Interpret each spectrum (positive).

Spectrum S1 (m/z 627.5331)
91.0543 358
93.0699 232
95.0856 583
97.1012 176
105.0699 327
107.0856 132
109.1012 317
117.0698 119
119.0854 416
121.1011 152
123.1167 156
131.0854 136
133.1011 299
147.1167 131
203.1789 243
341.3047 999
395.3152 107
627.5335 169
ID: Ion C41H71O4+, likely [M+H-H2O]+ of C41H72O5; structure open. Likely class: Glycerolipids. It comes off at 3341 s.
Peaks: 91.0543 C7H7+; 93.0699 C7H9+; 95.0856 C7H11+; 97.1012 C7H13+; 105.0699 C8H9+; 107.0856 C8H11+; 109.1012 C8H13+; 117.0698 C9H9+; 119.0854 C9H11+; 121.1011 C9H13+; 123.1167 C9H15+; 131.0854 C10H11+; 133.1011 C10H13+; 147.1167 C11H15+; 203.1789 C15H23+; 341.3047 C21H41O3+; 395.3152 C24H43O4+; 627.5335 C41H71O4+ precursor

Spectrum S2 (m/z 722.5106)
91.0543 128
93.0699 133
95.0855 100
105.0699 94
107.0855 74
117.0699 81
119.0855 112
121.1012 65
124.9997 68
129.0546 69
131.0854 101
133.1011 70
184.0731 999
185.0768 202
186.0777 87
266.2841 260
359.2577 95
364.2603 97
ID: Ion formula C41H73NO7P+; adduct and structure open. Likely class: Glycerophospholipids. It comes off at 3103 s.
Peaks: 91.0543 C7H7+; 93.0699 C7H9+; 95.0855 C7H11+; 105.0699 C8H9+; 107.0855 C8H11+; 117.0699 C9H9+; 119.0855 C9H11+; 121.1012 C9H13+; 124.9997 C2H6O4P+; 129.0546 C6H9O3+; 131.0854 C10H11+; 133.1011 C10H13+; 184.0731 C5H15NO4P+; 266.2841 C18H36N+; 359.2577 C23H35O3+; 364.2603 C18H39NO4P+

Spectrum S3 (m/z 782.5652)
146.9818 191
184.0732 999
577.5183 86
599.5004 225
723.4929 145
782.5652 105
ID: Ion formula C42H82NNaO8P+; adduct and structure open. Likely class: Glycerophospholipids. It comes off at 3276 s.
Peaks: 146.9818 C2H5NaO4P+; 723.4929 C39H73NaO8P+; 782.5652 C42H82NNaO8P+ precursor

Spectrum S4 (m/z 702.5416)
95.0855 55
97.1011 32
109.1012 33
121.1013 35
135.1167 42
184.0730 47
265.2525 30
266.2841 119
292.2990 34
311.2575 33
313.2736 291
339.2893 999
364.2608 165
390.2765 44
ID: Ion C39H77NO7P+, likely [M+H]+ of C39H76NO7P; structure open. Likely class: Glycerophospholipids. It comes off at 3482 s.
Peaks: 95.0855 C7H11+; 135.1167 C10H15+; 184.0730 C5H15NO4P+; 266.2841 C18H36N+; 313.2736 C19H37O3+; 339.2893 C21H39O3+; 364.2608 C18H39NO4P+; 390.2765 C20H41NO4P+

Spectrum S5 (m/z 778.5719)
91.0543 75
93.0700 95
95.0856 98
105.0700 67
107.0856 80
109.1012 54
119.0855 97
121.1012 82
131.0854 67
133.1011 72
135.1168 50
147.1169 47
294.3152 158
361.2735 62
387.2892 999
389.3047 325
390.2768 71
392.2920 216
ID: Ion formula C45H81NO7P+; adduct and structure open. Likely class: Glycerophospholipids. It comes off at 3455 s.
Peaks: 91.0543 C7H7+; 93.0700 C7H9+; 95.0856 C7H11+; 105.0700 C8H9+; 107.0856 C8H11+; 109.1012 C8H13+; 119.0855 C9H11+; 121.1012 C9H13+; 131.0854 C10H11+; 133.1011 C10H13+; 135.1168 C10H15+; 147.1169 C11H15+; 294.3152 C20H40N+; 361.2735 C23H37O3+; 387.2892 C25H39O3+; 389.3047 C25H41O3+; 390.2768 C20H41NO4P+; 392.2920 C20H43NO4P+

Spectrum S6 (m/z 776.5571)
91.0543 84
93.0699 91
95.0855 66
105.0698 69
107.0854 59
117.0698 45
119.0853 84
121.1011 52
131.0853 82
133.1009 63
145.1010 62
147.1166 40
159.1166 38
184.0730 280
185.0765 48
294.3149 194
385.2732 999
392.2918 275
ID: Ion formula C45H79NO7P+; adduct and structure open. Likely class: Glycerophospholipids. It comes off at 3433 s.
Peaks: 91.0543 C7H7+; 93.0699 C7H9+; 95.0855 C7H11+; 105.0698 C8H9+; 107.0854 C8H11+; 117.0698 C9H9+; 119.0853 C9H11+; 121.1011 C9H13+; 131.0853 C10H11+; 133.1009 C10H13+; 145.1010 C11H13+; 184.0730 C5H15NO4P+; 294.3149 C20H40N+; 385.2732 C25H37O3+; 392.2918 C20H43NO4P+

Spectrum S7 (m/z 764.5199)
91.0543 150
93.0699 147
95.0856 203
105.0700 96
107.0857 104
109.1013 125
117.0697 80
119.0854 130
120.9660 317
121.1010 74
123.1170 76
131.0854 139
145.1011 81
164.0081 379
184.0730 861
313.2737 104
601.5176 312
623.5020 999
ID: Ion formula C43H75NO8P+; adduct and structure open. Likely class: Glycerophospholipids. It comes off at 3211 s.
Peaks: 91.0543 C7H7+; 93.0699 C7H9+; 95.0856 C7H11+; 105.0700 C8H9+; 107.0857 C8H11+; 109.1013 C8H13+; 117.0697 C9H9+; 119.0854 C9H11+; 121.1010 C9H13+; 123.1170 C9H15+; 131.0854 C10H11+; 145.1011 C11H13+; 184.0730 C5H15NO4P+; 313.2737 C19H37O3+; 601.5176 C39H69O4+; 623.5020 C41H67O4+

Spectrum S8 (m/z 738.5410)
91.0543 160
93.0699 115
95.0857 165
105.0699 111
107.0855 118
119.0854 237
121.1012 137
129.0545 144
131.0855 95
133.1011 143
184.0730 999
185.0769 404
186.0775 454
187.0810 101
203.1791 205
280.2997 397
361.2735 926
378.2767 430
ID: Level 3: PC O-34:5 | C42H76NO7P | [M+H]+. It comes off at 3351 s.
Peaks: 91.0543 C7H7+; 93.0699 C7H9+; 95.0857 C7H11+; 105.0699 C8H9+; 107.0855 C8H11+; 119.0854 C9H11+; 121.1012 C9H13+; 129.0545 C6H9O3+; 131.0855 C10H11+; 133.1011 C10H13+; 184.0730 C5H15NO4P+; 203.1791 C15H23+; 280.2997 C19H38N+; 361.2735 C23H37O3+; 378.2767 C19H41NO4P+

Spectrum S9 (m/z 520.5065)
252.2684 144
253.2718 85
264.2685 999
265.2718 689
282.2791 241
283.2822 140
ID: Cer 18:1;O2/16:0, C34H67NO3, [M+H-H2O]+; ceramide by its class-specific fragments. It comes off at 3265 s.
Peaks: 252.2684 C17H34N+; 264.2685 C18H34N+; 282.2791 C18H36NO+

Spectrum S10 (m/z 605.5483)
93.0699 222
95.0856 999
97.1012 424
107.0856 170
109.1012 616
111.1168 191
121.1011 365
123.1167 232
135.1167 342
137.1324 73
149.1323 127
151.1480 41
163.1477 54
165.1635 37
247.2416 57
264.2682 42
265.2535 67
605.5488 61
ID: Ion C39H73O4+, likely [M+H-H2O]+ of C39H74O5; structure open. Likely class: Glycerolipids. It comes off at 3483 s.
Peaks: 93.0699 C7H9+; 95.0856 C7H11+; 97.1012 C7H13+; 107.0856 C8H11+; 109.1012 C8H13+; 111.1168 C8H15+; 121.1011 C9H13+; 123.1167 C9H15+; 135.1167 C10H15+; 137.1324 C10H17+; 149.1323 C11H17+; 151.1480 C11H19+; 163.1477 C12H19+; 247.2416 C18H31+; 265.2535 C18H33O+; 605.5488 C39H73O4+ precursor

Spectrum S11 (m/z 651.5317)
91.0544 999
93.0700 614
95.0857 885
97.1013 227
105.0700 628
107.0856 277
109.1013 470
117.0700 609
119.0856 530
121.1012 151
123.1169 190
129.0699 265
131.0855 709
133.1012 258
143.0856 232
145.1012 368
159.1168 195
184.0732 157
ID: Ion C43H71O4+, likely [M+H-H2O]+ of C43H72O5; structure open. Likely class: Glycerolipids. It comes off at 3312 s.
Peaks: 91.0544 C7H7+; 93.0700 C7H9+; 95.0857 C7H11+; 97.1013 C7H13+; 105.0700 C8H9+; 107.0856 C8H11+; 109.1013 C8H13+; 117.0700 C9H9+; 119.0856 C9H11+; 121.1012 C9H13+; 123.1169 C9H15+; 129.0699 C10H9+; 131.0855 C10H11+; 133.1012 C10H13+; 143.0856 C11H11+; 145.1012 C11H13+; 159.1168 C12H15+; 184.0732 C9H12O4+•

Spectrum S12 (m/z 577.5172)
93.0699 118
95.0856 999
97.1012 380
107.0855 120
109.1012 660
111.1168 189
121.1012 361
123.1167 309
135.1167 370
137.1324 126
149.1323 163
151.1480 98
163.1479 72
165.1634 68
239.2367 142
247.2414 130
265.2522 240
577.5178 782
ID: Ion formula C37H69O4+; adduct and structure open. Likely class: Glycerolipids. It comes off at 3307 s.
Peaks: 93.0699 C7H9+; 95.0856 C7H11+; 97.1012 C7H13+; 107.0855 C8H11+; 109.1012 C8H13+; 111.1168 C8H15+; 121.1012 C9H13+; 123.1167 C9H15+; 135.1167 C10H15+; 137.1324 C10H17+; 149.1323 C11H17+; 151.1480 C11H19+; 163.1479 C12H19+; 165.1634 C12H21+; 239.2367 C16H31O+; 247.2414 C18H31+; 265.2522 C18H33O+; 577.5178 C37H69O4+ precursor

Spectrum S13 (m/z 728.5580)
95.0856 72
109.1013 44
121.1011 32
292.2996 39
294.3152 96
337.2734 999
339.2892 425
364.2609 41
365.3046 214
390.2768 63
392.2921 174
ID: Ion C41H79NO7P+, likely [M+H]+ of C41H78NO7P; structure open. Likely class: Glycerophospholipids. It comes off at 3487 s.
Peaks: 95.0856 C7H11+; 109.1013 C8H13+; 294.3152 C20H40N+; 337.2734 C21H37O3+; 339.2892 C21H39O3+; 364.2609 C18H39NO4P+; 365.3046 C23H41O3+; 390.2768 C20H41NO4P+; 392.2921 C20H43NO4P+

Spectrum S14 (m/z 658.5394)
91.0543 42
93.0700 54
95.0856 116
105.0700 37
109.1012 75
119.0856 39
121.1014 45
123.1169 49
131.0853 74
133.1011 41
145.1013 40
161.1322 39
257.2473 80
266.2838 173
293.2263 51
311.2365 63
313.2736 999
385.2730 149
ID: Ion formula probably C41H72NO5+. It comes off at 3416 s.
Peaks: 91.0543 C7H7+; 93.0700 C7H9+; 95.0856 C7H11+; 109.1012 C8H13+; 121.1014 C9H13+; 123.1169 C9H15+; 131.0853 C10H11+; 133.1011 C10H13+; 145.1013 C11H13+; 257.2473 C16H33O2+; 266.2838 C18H36N+; 293.2263 C22H29+; 311.2365 C22H31O+; 313.2736 C19H37O3+; 385.2730 C25H37O3+

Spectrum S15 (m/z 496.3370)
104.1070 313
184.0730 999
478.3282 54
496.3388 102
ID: Level 3: LPC 16:0 | C24H50NO7P | [M+H]+. It comes off at 3283 s.
Peaks: 104.1070 C5H14NO+; 184.0730 C5H15NO4P+; 478.3282 C24H49NO6P+; 496.3388 C24H51NO7P+ precursor

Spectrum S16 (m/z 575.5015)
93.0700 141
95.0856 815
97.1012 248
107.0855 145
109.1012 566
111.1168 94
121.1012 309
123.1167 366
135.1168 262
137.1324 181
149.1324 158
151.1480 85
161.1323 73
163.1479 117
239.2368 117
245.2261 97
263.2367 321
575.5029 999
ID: Ion formula C37H67O4+; adduct and structure open. Likely class: Glycerolipids. It comes off at 3472 s.
Peaks: 93.0700 C7H9+; 95.0856 C7H11+; 97.1012 C7H13+; 107.0855 C8H11+; 109.1012 C8H13+; 111.1168 C8H15+; 121.1012 C9H13+; 123.1167 C9H15+; 135.1168 C10H15+; 137.1324 C10H17+; 149.1324 C11H17+; 151.1480 C11H19+; 161.1323 C12H17+; 163.1479 C12H19+; 239.2368 C16H31O+; 245.2261 C18H29+; 263.2367 C18H31O+; 575.5029 C37H67O4+ precursor

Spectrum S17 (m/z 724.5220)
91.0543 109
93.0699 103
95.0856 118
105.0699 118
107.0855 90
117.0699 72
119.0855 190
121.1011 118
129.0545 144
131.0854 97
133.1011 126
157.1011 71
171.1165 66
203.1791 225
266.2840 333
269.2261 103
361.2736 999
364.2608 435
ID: Ion formula C41H75NO7P+; adduct and structure open. Likely class: Glycerophospholipids. It comes off at 3358 s.
Peaks: 91.0543 C7H7+; 93.0699 C7H9+; 95.0856 C7H11+; 105.0699 C8H9+; 107.0855 C8H11+; 117.0699 C9H9+; 119.0855 C9H11+; 121.1011 C9H13+; 129.0545 C6H9O3+; 131.0854 C10H11+; 133.1011 C10H13+; 157.1011 C12H13+; 171.1165 C13H15+; 203.1791 C15H23+; 266.2840 C18H36N+; 269.2261 C20H29+; 361.2736 C23H37O3+; 364.2608 C18H39NO4P+

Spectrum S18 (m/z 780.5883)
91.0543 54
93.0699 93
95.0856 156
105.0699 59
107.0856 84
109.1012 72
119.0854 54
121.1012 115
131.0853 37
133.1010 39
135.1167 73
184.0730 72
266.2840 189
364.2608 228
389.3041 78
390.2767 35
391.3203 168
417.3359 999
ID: Ion formula C45H83NO7P+; adduct and structure open. Likely class: Glycerophospholipids. It comes off at 3535 s.
Peaks: 91.0543 C7H7+; 93.0699 C7H9+; 95.0856 C7H11+; 105.0699 C8H9+; 107.0856 C8H11+; 109.1012 C8H13+; 119.0854 C9H11+; 121.1012 C9H13+; 135.1167 C10H15+; 184.0730 C5H15NO4P+; 266.2840 C18H36N+; 364.2608 C18H39NO4P+; 389.3041 C25H41O3+; 391.3203 C25H43O3+; 417.3359 C27H45O3+

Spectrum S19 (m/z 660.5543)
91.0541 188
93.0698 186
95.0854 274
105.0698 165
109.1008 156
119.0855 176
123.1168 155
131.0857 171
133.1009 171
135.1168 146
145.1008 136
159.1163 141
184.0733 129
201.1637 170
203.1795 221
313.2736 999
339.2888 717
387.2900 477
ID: diacylglycerol; DG 38:5; C41H70O5; [M+NH4]+. It comes off at 3469 s.
Peaks: 91.0541 C7H7+; 93.0698 C7H9+; 95.0854 C7H11+; 105.0698 C8H9+; 109.1008 C8H13+; 119.0855 C9H11+; 123.1168 C9H15+; 131.0857 C10H11+; 133.1009 C10H13+; 135.1168 C10H15+; 145.1008 C11H13+; 159.1163 C12H15+; 201.1637 C15H21+; 203.1795 C15H23+; 313.2736 C19H37O3+; 339.2888 C21H39O3+; 387.2900 C25H39O3+

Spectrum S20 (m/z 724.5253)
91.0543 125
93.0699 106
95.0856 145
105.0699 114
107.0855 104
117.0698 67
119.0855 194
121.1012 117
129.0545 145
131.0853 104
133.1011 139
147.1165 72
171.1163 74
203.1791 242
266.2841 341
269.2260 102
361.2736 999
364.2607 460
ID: Ion formula C41H75NO7P+; adduct and structure open. Likely class: Glycerophospholipids. It comes off at 3293 s.
Peaks: 91.0543 C7H7+; 93.0699 C7H9+; 95.0856 C7H11+; 105.0699 C8H9+; 107.0855 C8H11+; 117.0698 C9H9+; 119.0855 C9H11+; 121.1012 C9H13+; 129.0545 C6H9O3+; 131.0853 C10H11+; 133.1011 C10H13+; 147.1165 C11H15+; 171.1163 C13H15+; 203.1791 C15H23+; 266.2841 C18H36N+; 269.2260 C20H29+; 361.2736 C23H37O3+; 364.2607 C18H39NO4P+

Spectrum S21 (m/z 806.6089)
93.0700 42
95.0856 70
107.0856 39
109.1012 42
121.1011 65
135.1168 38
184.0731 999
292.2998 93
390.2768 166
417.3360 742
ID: Ion formula C47H85NO7P+; adduct and structure open. Likely class: Glycerophospholipids. It comes off at 3556 s.
Peaks: 93.0700 C7H9+; 95.0856 C7H11+; 109.1012 C8H13+; 121.1011 C9H13+; 184.0731 C5H15NO4P+; 292.2998 C20H38N+; 390.2768 C20H41NO4P+; 417.3360 C27H45O3+

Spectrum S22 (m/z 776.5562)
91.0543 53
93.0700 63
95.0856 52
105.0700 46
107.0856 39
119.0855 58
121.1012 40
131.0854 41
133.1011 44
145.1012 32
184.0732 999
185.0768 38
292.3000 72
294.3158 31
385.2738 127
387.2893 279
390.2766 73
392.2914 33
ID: Ion formula C45H79NO7P+; adduct and structure open. Likely class: Glycerophospholipids. It comes off at 3371 s.
Peaks: 91.0543 C7H7+; 93.0700 C7H9+; 95.0856 C7H11+; 105.0700 C8H9+; 119.0855 C9H11+; 121.1012 C9H13+; 131.0854 C10H11+; 133.1011 C10H13+; 184.0732 C5H15NO4P+; 292.3000 C20H38N+; 385.2738 C25H37O3+; 387.2893 C25H39O3+; 390.2766 C20H41NO4P+

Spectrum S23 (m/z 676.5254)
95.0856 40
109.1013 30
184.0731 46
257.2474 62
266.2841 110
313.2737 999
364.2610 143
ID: Ion C37H75NO7P+, likely [M+H]+ of C37H74NO7P; structure open. Likely class: Glycerophospholipids. It comes off at 3397 s.
Peaks: 184.0731 C5H15NO4P+; 257.2474 C16H33O2+; 266.2841 C18H36N+; 313.2737 C19H37O3+; 364.2610 C18H39NO4P+

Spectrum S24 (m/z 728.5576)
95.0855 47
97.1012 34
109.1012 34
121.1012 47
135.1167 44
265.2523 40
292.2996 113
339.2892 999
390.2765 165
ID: Ion C41H79NO7P+, likely [M+H]+ of C41H78NO7P; structure open. Likely class: Glycerophospholipids. It comes off at 3427 s.
Peaks: 95.0855 C7H11+; 121.1012 C9H13+; 135.1167 C10H15+; 265.2523 C18H33O+; 292.2996 C20H38N+; 339.2892 C21H39O3+; 390.2765 C20H41NO4P+

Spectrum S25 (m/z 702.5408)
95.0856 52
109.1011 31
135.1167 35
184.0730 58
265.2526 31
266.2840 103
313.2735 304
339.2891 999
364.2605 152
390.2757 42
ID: Ion C39H77NO7P+, likely [M+H]+ of C39H76NO7P; structure open. Likely class: Glycerophospholipids. It comes off at 3544 s.
Peaks: 95.0856 C7H11+; 184.0730 C5H15NO4P+; 266.2840 C18H36N+; 313.2735 C19H37O3+; 339.2891 C21H39O3+; 364.2605 C18H39NO4P+; 390.2757 C20H41NO4P+

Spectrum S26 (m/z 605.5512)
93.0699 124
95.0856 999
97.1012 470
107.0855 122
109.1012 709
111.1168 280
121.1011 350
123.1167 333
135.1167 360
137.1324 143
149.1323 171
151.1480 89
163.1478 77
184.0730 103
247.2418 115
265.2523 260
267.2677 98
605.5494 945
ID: Ion formula C39H73O4+; adduct and structure open. Likely class: Glycerolipids. It comes off at 3088 s.
Peaks: 93.0699 C7H9+; 95.0856 C7H11+; 97.1012 C7H13+; 107.0855 C8H11+; 109.1012 C8H13+; 111.1168 C8H15+; 121.1011 C9H13+; 123.1167 C9H15+; 135.1167 C10H15+; 137.1324 C10H17+; 149.1323 C11H17+; 151.1480 C11H19+; 163.1478 C12H19+; 184.0730 C9H12O4+•; 247.2418 C18H31+; 265.2523 C18H33O+; 267.2677 C18H35O+; 605.5494 C39H73O4+ precursor

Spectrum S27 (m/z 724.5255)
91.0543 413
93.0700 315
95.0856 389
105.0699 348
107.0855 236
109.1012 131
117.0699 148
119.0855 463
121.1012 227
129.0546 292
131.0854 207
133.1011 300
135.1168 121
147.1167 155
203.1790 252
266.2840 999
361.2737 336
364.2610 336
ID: Ion formula C41H75NO7P+; adduct and structure open. Likely class: Glycerophospholipids. It comes off at 3232 s.
Peaks: 91.0543 C7H7+; 93.0700 C7H9+; 95.0856 C7H11+; 105.0699 C8H9+; 107.0855 C8H11+; 109.1012 C8H13+; 117.0699 C9H9+; 119.0855 C9H11+; 121.1012 C9H13+; 129.0546 C6H9O3+; 131.0854 C10H11+; 133.1011 C10H13+; 135.1168 C10H15+; 147.1167 C11H15+; 203.1790 C15H23+; 266.2840 C18H36N+; 361.2737 C23H37O3+; 364.2610 C18H39NO4P+

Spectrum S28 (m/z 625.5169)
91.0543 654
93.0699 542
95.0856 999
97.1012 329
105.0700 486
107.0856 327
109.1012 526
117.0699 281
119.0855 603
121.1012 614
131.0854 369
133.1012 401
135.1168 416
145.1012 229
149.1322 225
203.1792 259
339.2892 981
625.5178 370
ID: Ion C41H69O4+, likely [M+H-H2O]+ of C41H70O5; structure open. Likely class: Glycerolipids. It comes off at 3156 s.
Peaks: 91.0543 C7H7+; 93.0699 C7H9+; 95.0856 C7H11+; 97.1012 C7H13+; 105.0700 C8H9+; 107.0856 C8H11+; 109.1012 C8H13+; 117.0699 C9H9+; 119.0855 C9H11+; 121.1012 C9H13+; 131.0854 C10H11+; 133.1012 C10H13+; 135.1168 C10H15+; 145.1012 C11H13+; 149.1322 C11H17+; 203.1792 C15H23+; 339.2892 C21H39O3+; 625.5178 C41H69O4+ precursor

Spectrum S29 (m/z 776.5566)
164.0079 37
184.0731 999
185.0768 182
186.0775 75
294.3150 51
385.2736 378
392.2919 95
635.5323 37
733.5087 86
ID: Ion formula C45H79NO7P+; adduct and structure open. Likely class: Glycerophospholipids. It comes off at 3494 s.
Peaks: 184.0731 C5H15NO4P+; 294.3150 C20H40N+; 385.2736 C25H37O3+; 392.2919 C20H43NO4P+

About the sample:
Sample origin: Mus musculus
Mass spectrometer: LTQ Orbitrap Velos Pro
Preparation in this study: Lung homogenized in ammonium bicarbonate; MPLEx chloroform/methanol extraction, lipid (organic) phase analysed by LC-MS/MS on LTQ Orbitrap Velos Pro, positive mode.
Material: lung
Method: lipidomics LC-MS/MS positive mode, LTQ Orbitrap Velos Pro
Time: 7 days
Title: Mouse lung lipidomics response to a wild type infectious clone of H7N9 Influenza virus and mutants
